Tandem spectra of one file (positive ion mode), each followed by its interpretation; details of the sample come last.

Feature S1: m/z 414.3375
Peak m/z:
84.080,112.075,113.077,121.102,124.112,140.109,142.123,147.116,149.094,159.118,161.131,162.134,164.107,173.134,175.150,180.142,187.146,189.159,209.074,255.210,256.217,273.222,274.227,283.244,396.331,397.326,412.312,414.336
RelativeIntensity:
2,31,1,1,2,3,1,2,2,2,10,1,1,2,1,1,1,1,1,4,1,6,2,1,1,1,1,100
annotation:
C5H10N+,C6H10NO+,-,-,C8H14N+,-,-,C11H15+,-,-,C12H17+,-,-,-,-,-,-,-,-,C19H27+,-,C19H29O+,-,-,-,-,-,C27H44NO2+ (precursor)
Annotation: The ion is C27H44NO2+. May be an in-source fragment. Estimated probability 0.99. Retention 4.0 min.

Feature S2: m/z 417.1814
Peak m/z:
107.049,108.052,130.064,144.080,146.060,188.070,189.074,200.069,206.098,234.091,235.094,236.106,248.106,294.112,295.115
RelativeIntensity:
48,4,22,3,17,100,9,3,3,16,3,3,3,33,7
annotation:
C7H7O+,-,C9H8N+,-,C9H8NO+,C11H10NO2+,-,-,-,C16H12NO+,-,-,-,C18H16NO3+,-
Annotation: C25H25N2O4+; most likely C25H24N2O4 as [M+H]+. No structure assigned. Estimated probability 0.99. Retention 2.8 min.

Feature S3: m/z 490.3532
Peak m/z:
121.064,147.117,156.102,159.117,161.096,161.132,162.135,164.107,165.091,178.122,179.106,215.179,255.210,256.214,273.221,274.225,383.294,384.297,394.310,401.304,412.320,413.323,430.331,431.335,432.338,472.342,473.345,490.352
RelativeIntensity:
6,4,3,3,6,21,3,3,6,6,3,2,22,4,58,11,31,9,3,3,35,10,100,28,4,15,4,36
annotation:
C8H9O+,-,-,-,C11H13O+,C12H17+,-,-,C10H13O2+,C11H16NO+,-,-,C19H27+,-,C19H29O+,-,C26H39O2+,-,-,-,C27H42NO2+ (C2H6O3 lost),-,C27H44NO3+ (C2H4O2 lost),-,-,C29H46NO4+ (H2O lost),-,C29H48NO5+ (precursor)
Annotation: C29H48NO5+; most likely C29H47NO5 as [M+H]+. No structure assigned. Estimated probability 0.94. Retention 4.2 min.
Ranked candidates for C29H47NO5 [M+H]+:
  0.15 CC(=O)OC1CC(CO)CNC12OC1CC3C4CCC5CC(O)CCC5(C)C4CCC3(C)C1C2C (in silico)
  0.03 CC(=O)OC1CCC2(C)C(CCC3C2CCC2(C)C3CC3OC4(NCC(CO)CC4O)C(C)C32)C1 (in silico)
  0.82 something else

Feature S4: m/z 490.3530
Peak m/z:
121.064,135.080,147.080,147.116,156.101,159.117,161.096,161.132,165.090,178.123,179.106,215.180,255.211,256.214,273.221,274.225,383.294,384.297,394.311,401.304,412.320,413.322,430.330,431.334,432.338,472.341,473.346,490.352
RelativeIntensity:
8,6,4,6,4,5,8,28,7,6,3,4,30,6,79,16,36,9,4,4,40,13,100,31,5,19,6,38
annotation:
C8H9O+,C9H11O+,-,C11H15+,C8H14NO2+,C12H15+,C11H13O+,C12H17+,C10H13O2+,C11H16NO+,-,-,C19H27+,-,C19H29O+,-,C26H39O2+,-,-,C26H41O3+ (C3H7NO2 lost),C27H42NO2+ (C2H6O3 lost),-,C27H44NO3+ (C2H4O2 lost),-,-,C29H46NO4+ (H2O lost),-,C29H48NO5+ (precursor)
Annotation: C29H48NO5+; most likely C29H47NO5 as [M+H]+. No structure assigned. Estimated probability 0.94. Retention 4.1 min.
Ranked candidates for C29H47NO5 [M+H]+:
  0.15 CC(=O)OC1CC(CO)CNC12OC1CC3C4CCC5CC(O)CCC5(C)C4CCC3(C)C1C2C (in silico)
  0.03 CC(=O)OC1CCC2(C)C(CCC3C2CCC2(C)C3CC3OC4(NCC(CO)CC4O)C(C)C32)C1 (in silico)
  0.82 something else

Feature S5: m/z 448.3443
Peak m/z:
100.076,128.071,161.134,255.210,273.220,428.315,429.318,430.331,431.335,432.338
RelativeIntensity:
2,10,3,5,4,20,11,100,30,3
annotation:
-,C6H10NO2+,-,C19H27+,-,-,-,C27H44NO3+ (H2O lost),-,-
Annotation: The ion is C27H46NO4+. Likely class: Steroids and steroid derivatives. Estimated probability 1.00. Retention 3.7 min.

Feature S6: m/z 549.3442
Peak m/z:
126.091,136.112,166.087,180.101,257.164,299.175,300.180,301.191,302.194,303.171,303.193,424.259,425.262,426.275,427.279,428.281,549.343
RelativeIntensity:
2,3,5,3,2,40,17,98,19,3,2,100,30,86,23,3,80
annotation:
-,-,-,-,-,C18H23N2O2+,-,C18H25N2O2+,-,-,-,C25H34N3O3+,-,C25H36N3O3+,-,-,C32H45N4O4+ (precursor)
Annotation: C32H45N4O4+; most likely C32H44N4O4 as [M+H]+. No structure assigned. Estimated probability 0.96. Retention 4.0 min.

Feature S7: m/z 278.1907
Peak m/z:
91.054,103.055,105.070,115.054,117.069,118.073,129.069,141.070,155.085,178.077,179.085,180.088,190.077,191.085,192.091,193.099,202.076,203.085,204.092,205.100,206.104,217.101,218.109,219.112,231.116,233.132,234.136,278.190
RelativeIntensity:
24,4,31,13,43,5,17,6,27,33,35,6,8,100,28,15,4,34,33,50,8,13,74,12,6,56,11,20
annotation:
C7H7+,-,C8H9+,C9H7+,C9H9+,-,C10H9+,C11H9+,C12H11+,C14H10+•,C14H11+ (C6H13N lost),-,-,C15H11+ (C5H13N lost),-,-,-,-,C16H12+•,C16H13+ (C4H11N lost),-,-,C17H14+•,-,-,C18H17+ (C2H7N lost),-,C20H24N+ (precursor)
Annotation: The ion is C20H24N+. Likely class: Dibenzocycloheptenes. Estimated probability 1.00. Retention 4.1 min.

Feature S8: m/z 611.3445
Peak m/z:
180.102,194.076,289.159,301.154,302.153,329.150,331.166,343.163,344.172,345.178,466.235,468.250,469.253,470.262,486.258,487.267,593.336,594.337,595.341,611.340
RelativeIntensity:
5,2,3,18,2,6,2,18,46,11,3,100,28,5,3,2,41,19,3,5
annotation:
C10H14NO2+,-,-,C17H21N2O3+,-,C18H21N2O4+,-,C19H23N2O4+,C19H24N2O4+•,-,-,C31H34NO3+,-,C26H36N3O5+,-,-,-,-,-,C33H47N4O7+ (precursor)
Annotation: C33H47N4O7+; most likely C33H46N4O7 as [M+H]+. No structure assigned. Likely class: Tetrapyrroles and derivatives. Estimated probability 0.99. Retention 3.1 min.
Ranked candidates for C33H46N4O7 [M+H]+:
  0.06 CCC1C(C=C2NC(Cc3[nH]c(CC4NC(=O)C(C(C)O)=C4C)c(C)c3CCC(=O)O)=C(CCC(=O)O)C2C)NC(=O)C1C
  0.06 CC=C1C(O)NC(Cc2[nH]c(C=c3[nH]c(=C(O)C4NC(=O)C(C)C4CC)c(C)c3CCC(=O)O)c(CCC(=O)O)c2C)C1C
  0.88 something else

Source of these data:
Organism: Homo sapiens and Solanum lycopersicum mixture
MS platform: maXis
Material: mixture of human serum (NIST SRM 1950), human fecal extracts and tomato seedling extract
Serum percent: 0
Extract: 70/30 methanol/water, SPE Oasis HLB
Title: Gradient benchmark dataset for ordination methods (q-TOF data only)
